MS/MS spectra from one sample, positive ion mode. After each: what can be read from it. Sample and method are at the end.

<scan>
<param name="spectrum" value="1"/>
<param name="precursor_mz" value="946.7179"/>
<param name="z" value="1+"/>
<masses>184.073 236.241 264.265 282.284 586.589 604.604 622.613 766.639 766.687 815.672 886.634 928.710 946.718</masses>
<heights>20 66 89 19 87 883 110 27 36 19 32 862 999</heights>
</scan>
Ion C52H100NO13+, likely [M+H]+ of C52H99NO13; structure open. RT = 7.7 min.
Peaks:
  586.589 C40H76NO+
  604.604 C40H78NO2+
  622.613 C40H80NO3+
  766.687 C47H92NO6+
  928.710 C52H98NO12+
  946.718 C52H100NO13+ precursor

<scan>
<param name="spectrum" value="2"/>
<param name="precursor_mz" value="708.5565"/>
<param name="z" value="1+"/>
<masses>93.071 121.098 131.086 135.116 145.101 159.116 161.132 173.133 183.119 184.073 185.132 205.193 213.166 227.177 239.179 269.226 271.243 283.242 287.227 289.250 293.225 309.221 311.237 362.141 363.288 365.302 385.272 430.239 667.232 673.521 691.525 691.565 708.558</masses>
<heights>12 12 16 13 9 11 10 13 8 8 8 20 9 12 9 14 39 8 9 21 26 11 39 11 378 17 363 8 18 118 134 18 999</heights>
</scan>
Head-group and chain ions give diacylglycerol: DG 20:3_22:6, C45H70O5, [M+NH4]+. RT = 7.4 min.
Peaks:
  131.086 C10H11+
  271.243 C20H31+
  293.225 C22H29+
  311.237 C22H31O+
  363.288 C23H39O3+
  385.272 C25H37O3+
  673.521 C45H69O4+
  691.525 C45H71O5+
  708.558 C45H74NO5+ precursor

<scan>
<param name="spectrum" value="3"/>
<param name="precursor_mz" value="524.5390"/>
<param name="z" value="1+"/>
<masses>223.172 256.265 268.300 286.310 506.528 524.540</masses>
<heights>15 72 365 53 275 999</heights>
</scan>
Ion C34H70NO2+, likely [M+H]+ of C34H69NO2; structure open. RT = 7.5 min.
Candidates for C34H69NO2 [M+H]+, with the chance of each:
  N-[(2S,3R)-3-hydroxyoctadecan-2-yl]hexadecanamide, CCCCCCCCCCCCCCCC(=O)NC(C)C(O)CCCCCCCCCCCCCCC 0.30
  other 0.70
Peaks:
  256.265 C16H34NO+
  268.300 C18H38N+
  286.310 C18H40NO+
  506.528 C34H68NO+
  524.540 C34H70NO2+ precursor

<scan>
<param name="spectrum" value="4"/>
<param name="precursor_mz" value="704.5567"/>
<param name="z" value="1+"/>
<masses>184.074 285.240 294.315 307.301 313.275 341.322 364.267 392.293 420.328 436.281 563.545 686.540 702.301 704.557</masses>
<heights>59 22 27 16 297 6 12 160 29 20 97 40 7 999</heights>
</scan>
The ion is C39H79NO7P+. RT = 7.6 min.
Peaks:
  184.074 C5H15NO4P+
  294.315 C20H40N+
  307.301 C21H39O+
  313.275 C19H37O3+
  392.293 C20H43NO4P+
  436.281 C21H43NO6P+
  704.557 C39H79NO7P+ precursor

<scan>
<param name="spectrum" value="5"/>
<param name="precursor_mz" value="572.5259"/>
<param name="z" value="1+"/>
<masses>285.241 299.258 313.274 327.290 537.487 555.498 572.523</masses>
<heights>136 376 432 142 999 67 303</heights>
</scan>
Level 3: DG 31:0 | C34H66O5 | [M+NH4]+. RT = 7.5 min.
Peaks:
  285.241 C17H33O3+
  299.258 C18H35O3+
  313.274 C19H37O3+
  327.290 C20H39O3+
  537.487 C34H65O4+
  555.498 C34H67O5+
  572.523 C34H70NO5+ precursor

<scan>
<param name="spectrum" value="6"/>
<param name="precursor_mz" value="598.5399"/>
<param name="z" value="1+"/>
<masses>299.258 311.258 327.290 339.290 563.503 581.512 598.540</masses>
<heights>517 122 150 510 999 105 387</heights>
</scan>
diacylglycerol; DG 15:0_18:1; C36H68O5; [M+NH4]+. RT = 7.6 min.
Peaks:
  299.258 C18H35O3+
  311.258 C19H35O3+
  327.290 C20H39O3+
  339.290 C21H39O3+
  563.503 C36H67O4+
  581.512 C36H69O5+
  598.540 C36H72NO5+ precursor

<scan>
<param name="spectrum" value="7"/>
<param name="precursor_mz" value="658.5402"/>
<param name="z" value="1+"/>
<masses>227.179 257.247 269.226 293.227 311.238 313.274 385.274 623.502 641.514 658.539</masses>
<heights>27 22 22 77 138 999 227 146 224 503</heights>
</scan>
DG 16:0_22:6, C41H68O5, [M+NH4]+; diacylglycerol by its class-specific fragments. RT = 7.4 min.
Peaks:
  293.227 C22H29+
  311.238 C22H31O+
  313.274 C19H37O3+
  385.274 C25H37O3+
  623.502 C41H67O4+
  641.514 C41H69O5+
  658.539 C41H72NO5+ precursor

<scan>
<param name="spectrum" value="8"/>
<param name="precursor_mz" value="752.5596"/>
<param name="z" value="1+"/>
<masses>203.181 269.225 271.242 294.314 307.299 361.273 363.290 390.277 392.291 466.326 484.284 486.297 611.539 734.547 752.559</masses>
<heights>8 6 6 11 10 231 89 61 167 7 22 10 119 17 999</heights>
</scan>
Lipid PE O-38:5 (C43H78NO7P, [M+H]+); chains and positions are not fixed. RT = 7.2 min.
Peaks:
  294.314 C20H40N+
  307.299 C21H39O+
  361.273 C23H37O3+
  363.290 C23H39O3+
  392.291 C20H43NO4P+
  484.284 C25H43NO6P+
  486.297 C25H45NO6P+
  611.539 C41H71O3+
  734.547 C43H77NO6P+
  752.559 C43H79NO7P+ precursor

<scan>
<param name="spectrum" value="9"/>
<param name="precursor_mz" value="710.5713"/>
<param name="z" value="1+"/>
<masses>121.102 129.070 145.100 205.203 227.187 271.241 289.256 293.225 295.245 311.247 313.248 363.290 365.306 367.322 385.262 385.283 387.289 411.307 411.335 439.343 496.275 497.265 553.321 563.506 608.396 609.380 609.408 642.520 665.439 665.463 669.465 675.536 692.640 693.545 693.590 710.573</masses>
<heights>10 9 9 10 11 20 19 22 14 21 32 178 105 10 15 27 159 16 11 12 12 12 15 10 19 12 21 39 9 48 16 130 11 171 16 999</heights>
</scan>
DG 42:8, C45H72O5, [M+NH4]+; diacylglycerol by its class-specific fragments. Only the total of carbons and double bonds is known. RT = 7.8 min.
Peaks:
  121.102 C9H13+
  129.070 C10H9+
  271.241 C20H31+
  293.225 C22H29+
  363.290 C23H39O3+
  365.306 C23H41O3+
  367.322 C23H43O3+
  387.289 C25H39O3+
  439.343 C26H47O5+
  675.536 C45H71O4+
  693.545 C45H73O5+
  710.573 C45H76NO5+ precursor

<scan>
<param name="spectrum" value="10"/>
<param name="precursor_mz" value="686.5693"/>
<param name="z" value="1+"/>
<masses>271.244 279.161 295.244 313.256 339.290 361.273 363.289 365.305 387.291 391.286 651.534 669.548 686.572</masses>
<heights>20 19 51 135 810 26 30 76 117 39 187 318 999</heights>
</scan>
Fragments are those of a diacylglycerol. Mass fits DG 18:1_22:5, C43H72O5, as [M+NH4]+. RT = 7.8 min.
Peaks:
  339.290 C21H39O3+
  365.305 C23H41O3+
  387.291 C25H39O3+
  391.286 C24H39O4+
  651.534 C43H71O4+
  669.548 C43H73O5+
  686.572 C43H76NO5+ precursor

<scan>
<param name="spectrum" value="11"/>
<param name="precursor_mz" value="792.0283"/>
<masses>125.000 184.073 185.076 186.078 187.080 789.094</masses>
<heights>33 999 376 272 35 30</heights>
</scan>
No confident match or formula. RT = 7.2 min

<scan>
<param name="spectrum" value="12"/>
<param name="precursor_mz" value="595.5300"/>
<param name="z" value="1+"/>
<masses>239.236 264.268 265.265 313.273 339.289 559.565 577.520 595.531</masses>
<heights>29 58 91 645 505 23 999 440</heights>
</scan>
Best ion formula, uncertain: C37H71O5+. RT = 7.9 min.
Peaks:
  313.273 C19H37O3+
  339.289 C21H39O3+
  577.520 C37H69O4+
  595.531 C37H71O5+ precursor

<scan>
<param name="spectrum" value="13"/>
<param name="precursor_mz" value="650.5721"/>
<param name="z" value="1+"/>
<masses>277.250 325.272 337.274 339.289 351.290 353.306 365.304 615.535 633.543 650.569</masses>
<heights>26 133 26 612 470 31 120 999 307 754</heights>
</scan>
diacylglycerol; DG 18:1_19:2; C40H72O5; [M+NH4]+. RT = 7.9 min.
Peaks:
  325.272 C20H37O3+
  339.289 C21H39O3+
  351.290 C22H39O3+
  365.304 C23H41O3+
  615.535 C40H71O4+
  633.543 C40H73O5+
  650.569 C40H76NO5+ precursor

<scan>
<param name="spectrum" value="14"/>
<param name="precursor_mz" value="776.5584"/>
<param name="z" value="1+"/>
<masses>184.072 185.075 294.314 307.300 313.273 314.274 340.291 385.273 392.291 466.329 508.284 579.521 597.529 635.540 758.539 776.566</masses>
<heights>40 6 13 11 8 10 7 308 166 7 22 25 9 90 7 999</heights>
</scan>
Precursor ion composition C45H79NO7P+; no structure assigned. RT = 7.2 min.
Peaks:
  184.072 C5H15NO4P+
  294.314 C20H40N+
  392.291 C20H43NO4P+
  508.284 C27H43NO6P+
  635.540 C43H71O3+
  776.566 C45H79NO7P+ precursor

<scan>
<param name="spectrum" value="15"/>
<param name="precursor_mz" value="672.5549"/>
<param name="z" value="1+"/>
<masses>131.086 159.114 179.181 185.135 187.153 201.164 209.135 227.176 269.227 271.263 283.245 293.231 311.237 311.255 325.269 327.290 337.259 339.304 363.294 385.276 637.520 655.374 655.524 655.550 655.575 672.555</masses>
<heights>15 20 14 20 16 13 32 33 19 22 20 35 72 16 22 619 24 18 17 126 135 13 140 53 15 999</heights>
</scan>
Lipid: DG 17:0_22:6 (C42H70O5, [M+NH4]+). RT = 7.6 min.
Peaks:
  293.231 C15H33O5+
  311.237 C22H31O+
  327.290 C20H39O3+
  637.520 C42H69O4+
  672.555 C42H74NO5+ precursor

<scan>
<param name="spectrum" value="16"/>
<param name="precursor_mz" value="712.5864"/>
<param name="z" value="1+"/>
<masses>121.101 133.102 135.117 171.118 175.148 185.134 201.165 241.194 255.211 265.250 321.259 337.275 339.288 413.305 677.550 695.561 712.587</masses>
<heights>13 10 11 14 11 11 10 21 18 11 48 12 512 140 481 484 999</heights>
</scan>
Level 3: DG 18:1_24:6 | C45H74O5 | [M+NH4]+. RT = 7.9 min.
Peaks:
  241.194 C18H25+
  321.259 C24H33+
  339.288 C21H39O3+
  413.305 C27H41O3+
  677.550 C45H73O4+
  695.561 C45H75O5+
  712.587 C45H78NO5+ precursor

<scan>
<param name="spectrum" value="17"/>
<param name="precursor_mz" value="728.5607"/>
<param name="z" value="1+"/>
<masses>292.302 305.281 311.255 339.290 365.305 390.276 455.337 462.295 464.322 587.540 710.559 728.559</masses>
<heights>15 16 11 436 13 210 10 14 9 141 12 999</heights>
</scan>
Lipid PE O-36:3 (C41H78NO7P, [M+H]+); chains and positions are not fixed. RT = 7.2 min.
Peaks:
  339.290 C21H39O3+
  390.276 C20H41NO4P+
  587.540 C39H71O3+
  728.559 C41H79NO7P+ precursor

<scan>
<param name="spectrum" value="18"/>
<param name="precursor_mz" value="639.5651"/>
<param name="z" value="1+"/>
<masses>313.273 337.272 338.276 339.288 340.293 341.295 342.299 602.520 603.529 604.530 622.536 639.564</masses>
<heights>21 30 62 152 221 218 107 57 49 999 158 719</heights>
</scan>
The ion is C38H75N2O5+. Another ion of the same compound would help confirm this. RT = 7.8 min.
Peaks:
  339.288 C21H39O3+
  341.295 C23H37N2+
  604.530 C38H70NO4+
  622.536 C38H72NO5+
  639.564 C38H75N2O5+ precursor

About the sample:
Source: Homo sapiens
Sample: material: cells; treatment: BSA-oleic acid; genotype: TM6SF2 E167K overexpression; dose: 200 uM; medium: delipidated serum DMEM; method: positive mode QTOF; time: 24 hours; strain: HuH-7_Lok
Project: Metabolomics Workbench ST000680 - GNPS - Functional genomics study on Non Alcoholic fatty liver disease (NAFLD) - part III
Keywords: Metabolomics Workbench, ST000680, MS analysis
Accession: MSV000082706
